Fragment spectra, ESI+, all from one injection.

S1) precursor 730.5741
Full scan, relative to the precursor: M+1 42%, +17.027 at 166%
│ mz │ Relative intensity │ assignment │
│ 81.0698 │ 216 │ C6H9+ │
│ 123.1168 │ 193 │ C9H15+ │
│ 325.2735 │ 1000 │ C20H37O3+ │
│ 339.2872 │ 832 │  │
│ 353.3040 │ 300 │ C22H41O3+ │
│ 392.2938 │ 183 │ C27H38NO+ │
│ 406.3091 │ 256 │  │
│ 530.0918 │ 198 │  │
│ 589.5493 │ 334 │  │
│ 633.6545 │ 175 │  │
Interpretation: Likely formula C41H80NO7P ([M+H]+, ion C41H81NO7P+). Likely class: Glycerophospholipids. Estimated probability 0.93. It comes off at 986 s. CE 30.

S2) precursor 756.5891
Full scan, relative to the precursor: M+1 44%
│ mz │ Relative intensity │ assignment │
│ 95.0858 │ 108 │ C7H11+ │
│ 97.8526 │ 78 │  │
│ 121.1006 │ 91 │ C9H13+ │
│ 334.9751 │ 74 │  │
│ 339.2893 │ 1000 │ C21H39O3+ │
│ 340.2912 │ 90 │  │
│ 418.3076 │ 193 │ C22H45NO4P+ │
│ 452.0893 │ 93 │  │
│ 615.5742 │ 156 │  │
Interpretation: Likely formula C43H82NO7P ([M+H]+, ion C43H83NO7P+). Likely class: Glycerophospholipids. Estimated probability 0.97. It comes off at 986 s. CE 30.

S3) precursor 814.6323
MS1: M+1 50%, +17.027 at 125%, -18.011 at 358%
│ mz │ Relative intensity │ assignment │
│ 86.0967 │ 54 │ C5H12N+ │
│ 167.9214 │ 44 │  │
│ 184.0733 │ 1000 │ C5H15NO4P+ │
│ 185.0770 │ 49 │  │
│ 341.7516 │ 40 │  │
│ 362.9050 │ 43 │  │
│ 452.9771 │ 43 │  │
│ 576.9928 │ 46 │  │
Interpretation: Level 3: PC 38:2 | C46H88NO8P | [M+H]+. It comes off at 986 s. CE 30.

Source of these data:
Organism or sample type: Caenorhabditis elegans
MS platform: Thermo Orbitrap ID-X Tribrid
Time: day 1 adult
Medium: NGM plates with OP50, 51 mM NaCl
Genotype: wild type
Material: whole worms (day 1 adults)
Method: positive mode lipidomics, C18
Sample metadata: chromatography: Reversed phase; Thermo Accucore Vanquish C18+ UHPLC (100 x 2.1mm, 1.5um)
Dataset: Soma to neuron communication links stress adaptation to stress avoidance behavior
